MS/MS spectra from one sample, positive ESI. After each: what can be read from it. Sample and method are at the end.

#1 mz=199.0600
140.047 100 C7H8O3+•
95.049 25 C6H7O+
155.070 18 C8H11O3+ loss of CO2
123.044 16 C7H7O2+ loss of C2H4O3
181.050 5 C9H9O4+ loss of H2O
141.050 3
86.060 2
125.023 2 C6H5O3+ loss of C3H6O2
Identity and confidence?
Putatively Syringic acid (C9H10O5, [M+H]+): COc1cc(C(=O)O)cc(OC)c1O. (Benzene and substituted derivatives). Retention time: 2.2 min.

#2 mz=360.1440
208.097 100 C11H14NO3+
191.070 33 C11H11O3+
360.144 16 C19H22NO6+ precursor
123.044 12 C7H7O2+
190.087 12 C11H12NO2+
70.065 5 C4H8N+
87.044 5 C4H7O2+
147.044 5 C9H7O2+
165.055 5 C9H9O3+
325.107 4 C19H17O5+ loss of H2O + NH3
Which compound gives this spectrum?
Ion formula C19H22NO6+; adduct and structure open. Likely class: Flavonoids. Retention time: 2.2 min.

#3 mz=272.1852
58.066 100 C3H8N+
272.186 91 C14H26NO4+ precursor
123.117 32 C9H15+
195.102 10 C11H15O3+ loss of C3H11NO
140.144 10 C9H18N+
81.070 10 C6H9+
253.155 8
84.081 7 C5H10N+
115.039 6 C5H7O3+
70.065 5 C4H8N+
Which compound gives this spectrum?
Likely formula C14H25NO4 ([M+H]+, ion C14H26NO4+). Likely class: Fatty Acyls. Retention time: 2.2 min.
Structure candidates for C14H25NO4 [M+H]+, most likely first: COC(=O)CCC(=O)OC1CC(C)(C)NC(C)(C)C1 (25%); CC1(C)CC(OC(=O)CCCC(=O)O)CC(C)(C)N1 (23%); CC(CC(=O)OC1CC(C)(C)NC(C)(C)C1)C(=O)O (4%); not listed (48%)

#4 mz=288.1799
242.175 100 C13H24NO3+ loss of CH2O2
224.165 27 C13H22NO2+ loss of CH2O2 + H2O
288.181 20 C14H26NO5+ precursor
243.179 7
72.081 5 C4H10N+
206.154 4 C13H20NO+ loss of CH6O4
109.101 3
135.044 2
152.107 2
Best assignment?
Likely formula C14H25NO5 ([M+H]+, ion C14H26NO5+). Retention time: 2.2 min.

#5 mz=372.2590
89.060 100 C4H9O2+
133.086 89
327.201 52 C14H31O8+ loss of C2H7N
177.112 25 C8H17O4+
239.148 5 C10H23O6+
372.259 5 C16H38NO8+ precursor
283.175 4 C12H27O7+ loss of C4H11NO
221.139 4
328.204 4
134.089 3
Best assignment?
Likely formula C16H34O8 ([M+NH4]+, ion C16H38NO8+). Retention time: 2.2 min.
Structure candidates for C16H34O8 [M+NH4]+, most likely first: CCOCCOCCOCCOCCOCCOCCOCCO (20%); not listed (80%)

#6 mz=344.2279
89.060 100 C4H9O2+ (*CCOCCO)
133.086 64
327.201 20 C14H31O8+ loss of NH3
177.112 14 C8H17O4+ (*CCOCCOCCOCCO)
87.044 3
283.176 3
239.149 2
107.070 2
134.089 2
What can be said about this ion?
heptaethylene glycol, OCCOCCOCCOCCOCCOCCOCCO; C14H30O8, [M+NH4]+. No standard was run. Likely class: Organooxygen compounds. Retention time: 2.3 min.
Structure candidates for C14H30O8 [M+NH4]+, most likely first: heptaethylene glycol, OCCOCCOCCOCCOCCOCCOCCO (96%); not listed (4%)

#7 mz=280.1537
280.154 100 C15H22NO4+ precursor
180.102 60 C10H14NO2+
101.060 18 C5H9O2+
55.055 12 C4H7+
148.076 6 C9H10NO+
83.049 6 C5H7O+
221.081 5 C12H13O4+ loss of C3H9N
263.091 5
123.042 4
81.034 3 C5H5O+
What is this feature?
Ion formula probably C15H22NO4+. Retention time: 2.3 min.

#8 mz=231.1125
158.097 100 C11H12N+ loss of C2H3NO2
188.071 42 C11H10NO2+ loss of C2H5N
130.065 28 C9H8N+ indolylmethyl (quinolinium)
146.060 25 C9H8NO+ loss of C4H7NO
214.086 25 C13H12NO2+ loss of NH3
168.081 19 C12H10N+ loss of CH5NO2
231.114 13 C13H15N2O2+ precursor
144.081 11 C10H10N+ loss of C3H5NO2
157.089 7
154.065 6 C11H8N+ loss of C2H7NO2
Best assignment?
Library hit: Tetrahydroharman-3-carboxylic acid; C13H14N2O2; [M+H]+; CC1NC(C(=O)O)Cc2c1[nH]c1ccccc21. Retention time: 2.3 min.

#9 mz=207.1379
123.117 100 C9H15+ loss of C4H4O2
85.029 98 C4H5O2+
207.138 80 C13H19O2+ precursor
149.096 37 C10H13O+ loss of C3H6O
109.101 23 C8H13+ loss of C5H6O2
189.127 18 C13H17O+ loss of H2O
147.117 16 C11H15+ loss of C2H4O2
161.096 15 C11H13O+ loss of C2H6O
147.080 14 C10H11O+ loss of C3H8O
121.101 13
What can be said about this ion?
Ion formula C13H19O2+; adduct and structure open. Retention time: 2.3 min.

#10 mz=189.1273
189.127 100 C13H17O+ precursor
171.117 67 C13H15+ loss of H2O
156.093 26 C12H12+•
145.101 14 C11H13+ loss of C2H4O
147.117 14 C11H15+ loss of C2H2O
159.117 12 C12H15+ loss of CH2O
119.086 10 C9H11+ loss of C4H6O
147.080 7 C10H11O+ loss of C3H6
174.104 6
143.086 5 C11H11+ loss of C2H6O
Which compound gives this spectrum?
Ion formula C13H17O+; adduct and structure open. Co-elutes with scan 9, which gives this ion as a fragment: possibly formed in the source. Retention time: 2.3 min.

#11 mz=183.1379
99.044 100 C5H7O2+ loss of C6H12
183.138 85 C11H19O2+ precursor
97.065 82 C6H9O+ loss of C5H10O
71.049 77 C4H7O+
81.070 57 C6H9+
99.081 56 C6H11O+ loss of C5H8O
123.080 56 C8H11O+ loss of C3H8O
95.086 51 C7H11+ loss of C4H8O2
93.070 48 C7H9+ loss of C4H10O2
165.091 44
Best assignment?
Ion formula C11H19O2+; adduct and structure open. Retention time: 2.3 min.

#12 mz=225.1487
85.029 100 C4H5O2+
123.117 96 C9H15+
95.049 31 C6H7O+
139.075 24 C8H11O2+ loss of C5H10O
207.136 24
121.101 22
149.096 22 C10H13O+ loss of C3H8O2
99.044 22 C5H7O2+
225.150 21 C13H21O3+ precursor
123.081 20 C8H11O+
Identity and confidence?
Ion formula C13H21O3+; adduct and structure open. Retention time: 2.3 min.

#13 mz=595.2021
181.050 100 C9H9O4+
167.071 46 C9H11O3+
403.138 39 C21H23O8+
221.082 35 C12H13O4+
233.082 24 C13H13O4+
415.140 21 C22H23O8+
107.049 19 C7H7O+
249.076 17 C13H13O5+
123.044 7 C7H7O2+
161.061 6 C10H9O2+
Best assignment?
Ion formula C28H35O14+; adduct and structure open. Retention time: 2.3 min.

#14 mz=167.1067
109.065 100 C7H9O+ loss of C3H6O
167.107 60 C10H15O2+ precursor
107.086 53 C8H11+ loss of C2H4O2
149.096 29 C10H13O+ loss of H2O
93.070 22 C7H9+ loss of C3H6O2
121.101 21
79.054 20 C6H7+ loss of C4H8O2
125.060 17 C7H9O2+ loss of C3H6
121.065 16 C8H9O+ loss of C2H6O
107.049 16 C7H7O+ loss of C3H8O
Best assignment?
Ion formula C10H15O2+; adduct and structure open. Retention time: 2.3 min.

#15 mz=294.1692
294.170 100 C16H24NO4+ precursor
190.123 20 C12H16NO+
208.134 17 C12H18NO2+ loss of C4H6O2
276.160 16 C16H22NO3+ loss of H2O
87.044 12 C4H7O2+
150.078 11
99.044 10 C5H7O2+
231.100 9
202.108 8 C9H16NO4+ loss of C7H8
276.126 7
Identity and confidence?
The ion is best explained as C16H24NO4+. Retention time: 2.4 min.

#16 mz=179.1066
133.101 100
179.107 42 C11H15O2+ precursor
119.086 38 C9H11+ loss of C2H4O2
80.050 27
105.070 22 C8H9+ loss of C3H6O2
91.054 22 C7H7+ loss of C4H8O2
151.112 20 C10H15O+ loss of CO
161.096 19 C11H13O+ loss of H2O
101.060 17 C5H9O2+ loss of C6H6
95.086 16 C7H11+ loss of C4H4O2
Which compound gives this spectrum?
Ion formula C11H15O2+; adduct and structure open. Retention time: 2.4 min.

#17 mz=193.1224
193.122 100 C12H17O2+ precursor
135.044 72 C8H7O2+ loss of C4H10
165.128 60 C11H17O+ loss of CO
105.070 52 C8H9+ loss of C4H8O2
133.101 47
147.117 44 C11H15+ loss of CH2O2
135.080 42 C9H11O+ loss of C3H6O
175.112 38 C12H15O+ loss of H2O
119.086 38 C9H11+ loss of C3H6O2
133.065 31 C9H9O+ loss of C3H8O
What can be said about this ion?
Ion formula C12H17O2+; adduct and structure open. Retention time: 2.4 min.
Structure candidates, most likely first: Jasmonic acid, CCC=CCC1C(=O)CCC1CC(=O)O as [M+H-H2O]+ (17%); CC1CCC=C2C(=O)CC3OC3C21C as [M+H]+ (8%); not listed (75%)

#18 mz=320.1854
320.186 100 C18H26NO4+ precursor
302.175 55 C18H24NO3+ loss of H2O
70.066 13 C4H8N+
151.039 12 C8H7O3+
264.159 12 C15H22NO3+ loss of C3H4O
158.118 6 C8H16NO2+
303.121 6
95.085 5 C7H11+
219.114 5
303.176 4
What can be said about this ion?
C18H26NO4+ fits the precursor and fragments; [M+H]+ of C18H25NO4. Structure not assigned. Retention time: 2.4 min.

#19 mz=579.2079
167.070 100 C9H11O3+
173.060 27 C11H9O2+
181.050 24 C9H9O4+
205.048 21
387.145 14 C21H23O7+
233.081 11 C13H13O4+
267.083 10
235.096 9 C13H15O4+
417.157 7
205.086 4 C12H13O3+
Which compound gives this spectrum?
Ion formula C28H35O13+; adduct and structure open. Likely class: Lignan glycosides. Retention time: 2.4 min.
Structure candidates for C28H36O14 [M+H-H2O]+, most likely first: COc1cc(C2OCC3(OC4OC(CO)C(O)C(O)C4O)C(c4cc(OC)c(O)c(OC)c4)OCC23)cc(OC)c1O (15%); not listed (85%)

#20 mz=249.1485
249.149 100 C15H21O3+ precursor
189.128 72 C13H17O+ loss of C2H4O2
191.107 49 C12H15O2+ loss of C3H6O
231.138 45 C15H19O2+ loss of H2O
209.079 35
123.080 34 C8H11O+
109.065 33 C7H9O+
145.101 33 C11H13+
159.080 32 C11H11O+ loss of C4H10O2
173.096 32 C12H13O+ loss of C3H8O2
Annotation?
Ion formula C15H21O3+; adduct and structure open. Retention time: 2.4 min.

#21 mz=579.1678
167.070 100 C9H11O3+
579.165 43 C25H32NaO14+ precursor
205.047 33 C9H10NaO4+
173.060 23 C11H9O2+
181.050 22 C9H9O4+
387.144 14 C21H23O7+
417.153 12
233.081 11 C13H13O4+
267.083 11 C11H16NaO6+
235.097 9 C13H15O4+
What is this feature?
Likely formula C25H32O14 ([M+Na]+, ion C25H32NaO14+). Retention time: 2.4 min.

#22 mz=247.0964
247.096 100 C14H15O4+ precursor
229.086 31 C14H13O3+ loss of H2O
187.112 27
189.091 24 C12H13O2+ loss of C2H2O2
159.080 22 C11H11O+ loss of C3H4O3
187.075 21 C12H11O2+ loss of C2H4O2
219.102 19 C13H15O3+ loss of CO
229.122 18
151.039 16 C8H7O3+ loss of C6H8O
131.085 13 C10H11+
Which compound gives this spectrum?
Ion formula C14H15O4+; adduct and structure open. Retention time: 2.4 min.

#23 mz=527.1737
527.174 100 C22H32NaO13+ precursor
220.071 17 C10H13NaO4+•
329.084 13 C12H18NaO9+
465.174 12 C21H30NaO10+ loss of CH2O3
221.078 8 C10H14NaO4+
383.131 7 C16H24NaO9+
185.043 6 C6H10NaO5+
467.151 6 C20H28NaO11+ loss of C2H4O2
267.084 4 C11H16NaO6+
189.052 4 C9H10NaO3+
Which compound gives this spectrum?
Likely formula C22H32O13 ([M+Na]+, ion C22H32NaO13+). Likely class: Saccharolipids. Retention time: 2.4 min.
Structure candidates for C22H32O13 [M+Na]+, most likely first: COc1cc(CCO)cc(OC)c1OC1OC(COC(=O)CC(C)(O)CC(=O)O)C(O)C(O)C1O (in silico) (10%); COc1cc(CC(O)CO)ccc1OC1OC(COC(=O)CC(C)(O)CC(=O)O)C(O)C(O)C1O (in silico) (4%); not listed (86%)

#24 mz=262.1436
262.144 100 C15H20NO3+ precursor
95.086 26 C7H11+
159.102 16 C8H15O3+
175.076 7 C11H11O2+ loss of C4H9NO
167.070 6 C9H11O3+ loss of C6H9N
141.091 6 C8H13O2+
123.080 5 C8H11O+
147.081 5 C10H11O+
108.081 4 C7H10N+
246.113 3 C14H16NO3+ loss of CH4
Which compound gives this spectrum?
Ion formula C15H20NO3+; adduct and structure open. Retention time: 2.4 min.

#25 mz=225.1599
225.160 100 C12H21N2O2+ precursor
207.150 68 C12H19N2O+ loss of H2O
95.049 14 C6H7O+
123.081 7 C8H11O+
139.076 6 C8H11O2+ loss of C4H10N2
99.044 5 C5H7O2+
109.065 5 C7H9O+
179.155 5 C11H19N2+ loss of CH2O2
208.153 5
149.096 5 C10H13O+ loss of C2H8N2O
Identity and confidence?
Likely formula C12H20N2O2 ([M+H]+, ion C12H21N2O2+). Retention time: 2.4 min.

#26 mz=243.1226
155.070 100 C8H11O3+ loss of C4H8O2
123.081 80 C8H11O+
140.047 65 C7H8O3+•
181.050 62 C9H9O4+ loss of C3H10O
151.075 29 C9H11O2+ loss of C3H8O3
95.049 29 C6H7O+
193.050 27
95.086 27 C7H11+
207.065 25
149.023 22
Annotation?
Ion formula C12H19O5+; adduct and structure open. Retention time: 2.5 min.

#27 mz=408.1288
124.039 100 C6H6NO2+
106.029 81 C6H4NO+
250.071 37 C12H12NO5+
268.082 24 C12H14NO6+
109.028 18 C6H5O2+
81.034 16 C5H5O+
127.039 14 C6H7O3+
85.029 10 C4H5O2+
69.034 8
349.184 7
Best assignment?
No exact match. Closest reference: Poliothrysoside, O=C(OCC1OC(Oc2ccc(O)cc2CO)C(O)C(O)C1O)c1ccccc1 ([M+H]+ 407.1337), shifted by +0.9952 (+N -CH). That gives C19H21NO9 ([M+H]+). The scaffold is a hypothesis. Retention time: 2.5 min.

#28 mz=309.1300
309.131 100 C14H22NaO6+ precursor
247.131 31 C13H20NaO3+ loss of CH2O3
209.129 11
291.121 8 C14H20NaO5+ loss of H2O
181.050 3 C9H9O4+
99.044 3 C5H7O2+
87.044 3 C4H7O2+
83.049 3 C5H7O+
109.065 3 C7H9O+
89.060 3 C4H9O2+
Best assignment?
Likely formula C14H22O6 ([M+Na]+, ion C14H22NaO6+). Retention time: 2.5 min.

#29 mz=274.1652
114.055 100 C5H8NO2+
160.061 91 C6H10NO4+
142.050 73 C6H8NO3+
87.044 19 C4H7O2+
112.076 14 C6H10NO+
228.160 6 C12H22NO3+ loss of CH2O2
86.060 6 C4H8NO+
130.065 5 C9H8N+
257.094 4
74.024 4
What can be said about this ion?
Likely formula C13H23NO5 ([M+H]+, ion C13H24NO5+). Retention time: 2.5 min.
Structure candidates for C13H23NO5 [M+H]+, most likely first: CCCCCC(=O)CC(NCCCC(=O)O)C(=O)O (in silico) (21%); not listed (79%)

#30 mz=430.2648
103.039 100 C4H7O3+
89.060 70 C4H9O2+
133.086 58
87.044 45 C4H7O2+
385.208 27 C16H33O10+ loss of C2H7N
177.112 22 C8H17O4+
131.070 16 C6H11O3+
147.065 15 C6H11O4+
269.186 11
86.097 8
Annotation?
Likely formula C18H36O10 ([M+NH4]+, ion C18H40NO10+). Retention time: 2.5 min.
Structure candidates for C18H36O10 [M+NH4]+, most likely first: CCOC(=O)COCCOCCOCCOCCOCCOCCOCCO (35%); COC(=O)CCOCCOCCOCCOCCOCCOCCOCCO (13%); not listed (52%)

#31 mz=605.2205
605.221 100 C28H38NaO13+ precursor
443.168 23 C22H28NaO8+
427.139 4
181.050 4 C9H9O4+
411.144 4
442.161 4 C22H27NaO8+•
185.042 3 C6H10NaO5+
444.171 2
257.078 2 C13H14NaO4+
428.143 1
Annotation?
Likely formula C28H38O13 ([M+Na]+, ion C28H38NaO13+). Retention time: 2.5 min.
Structure candidates for C28H38O13 [M+Na]+, most likely first: COc1cc(C2c3cc(OC)c(OC4OC(CO)C(O)C(O)C4O)c(OC)c3CC(CO)C2CO)cc(OC)c1O (13%); COc1cc(C2CC(CO)C(Cc3cc(OC)c(OC4OC(CO)C(O)C(O)C4O)c(OC)c3)O2)cc(OC)c1O (3%); not listed (84%)

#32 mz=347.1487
175.075 100 C11H11O2+
167.070 86 C9H11O3+
181.086 79 C10H13O3+
147.044 49 C9H7O2+
149.060 28 C9H9O2+
301.107 22 C17H17O5+ loss of C2H6O
107.049 22 C7H7O+
121.065 20 C8H9O+
153.055 20 C8H9O3+
147.080 18 C10H11O+
What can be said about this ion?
Ion formula C19H23O6+; adduct and structure open. Retention time: 2.5 min.

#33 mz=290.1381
168.102 100 C9H14NO2+ (*C1CC2CCC(C1C(=O)O)N2C)
290.138 58 C16H20NO4+ precursor
105.034 18 C7H5O+ benzoyl
82.065 8 C5H8N+
150.092 6 C9H12NO+
169.106 5
272.128 3 C16H18NO3+ loss of H2O
124.112 3 C8H14N+
139.039 3
119.049 3 C8H7O+
Best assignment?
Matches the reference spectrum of Benzoylecgonine. Formula C16H19NO4, ion [M+H]+, structure CN1C2CCC1C(C(=O)O)C(OC(=O)c1ccccc1)C2. Retention time: 2.5 min.

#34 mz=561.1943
561.195 100 C26H34NaO12+ precursor
399.142 22 C20H24NaO7+
185.042 5 C6H10NaO5+
398.135 4 C20H23NaO7+•
369.131 2 C19H22NaO6+
400.145 2
368.122 2
189.052 1 C9H10NaO3+
380.125 1
367.116 1 C19H20NaO6+
Identity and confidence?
Likely formula C26H34O12 ([M+Na]+, ion C26H34NaO12+). Retention time: 2.5 min.

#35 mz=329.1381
175.076 100 C11H11O2+
181.086 73 C10H13O3+
167.070 50 C9H11O3+
329.137 19 C19H21O5+ precursor
157.065 14 C11H9O+
129.070 13 C10H9+
107.049 12 C7H7O+
121.065 11 C8H9O+
149.060 11 C9H9O2+
123.044 8 C7H7O2+
Identity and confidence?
Ion formula C19H21O5+; adduct and structure open. Retention time: 2.5 min.

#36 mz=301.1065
301.108 100 C17H17O5+ precursor
195.080 37 C14H11O+
223.076 29 C15H11O2+ loss of C2H6O3
241.087 26 C15H13O3+ loss of C2H4O2
269.081 26 C16H13O4+ loss of CH4O
137.060 22 C8H9O2+
213.092 16
283.096 16 C17H15O4+ loss of H2O
251.069 16
153.055 14 C8H9O3+
Best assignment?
The ion is best explained as C17H17O5+. May be an in-source fragment of scan 32. Retention time: 2.5 min.

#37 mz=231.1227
83.086 100 C6H11+
175.097 65 C8H15O4+ loss of C3H4O
111.081 50 C7H11O+
231.123 27 C11H19O5+ precursor
157.086 26 C8H13O3+ loss of C3H6O2
55.055 18 C4H7+
173.096 15
69.070 14 C5H9+
57.034 13 C3H5O+
129.091 12 C7H13O2+
Which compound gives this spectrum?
Ion formula C11H19O5+; adduct and structure open. Retention time: 2.5 min.
Structure candidates for C11H18O5 [M+H]+, most likely first: 8-(oxiran-2-ylmethoxy)-8-oxooctanoic acid, O=C(O)CCCCCCC(=O)OCC1CO1 (13%); not listed (87%)

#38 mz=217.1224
199.112 100 C14H15O+ loss of H2O
217.123 42 C14H17O2+ precursor
171.117 36 C13H15+ loss of CH2O2
156.094 23 C12H12+•
69.034 18 C4H5O+
119.086 16 C9H11+ loss of C5H6O2
123.080 14 C8H11O+ loss of C6H6O
143.086 14 C11H11+ loss of C3H6O2
181.101 13 C14H13+ loss of 2 H2O
189.127 11 C13H17O+ loss of CO
Best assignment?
Ion formula C14H17O2+; adduct and structure open. Retention time: 2.6 min.

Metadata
Organism: Homo sapiens
Mass spectrometer: Q Exactive
Material: feces
Extract: 90% methanol
Method: C18 RP-UHPLC Q Exactive positive
Swab type: S3
Dataset: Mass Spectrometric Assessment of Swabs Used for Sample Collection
Tags: Swab, metabolomics, GNPS, feces
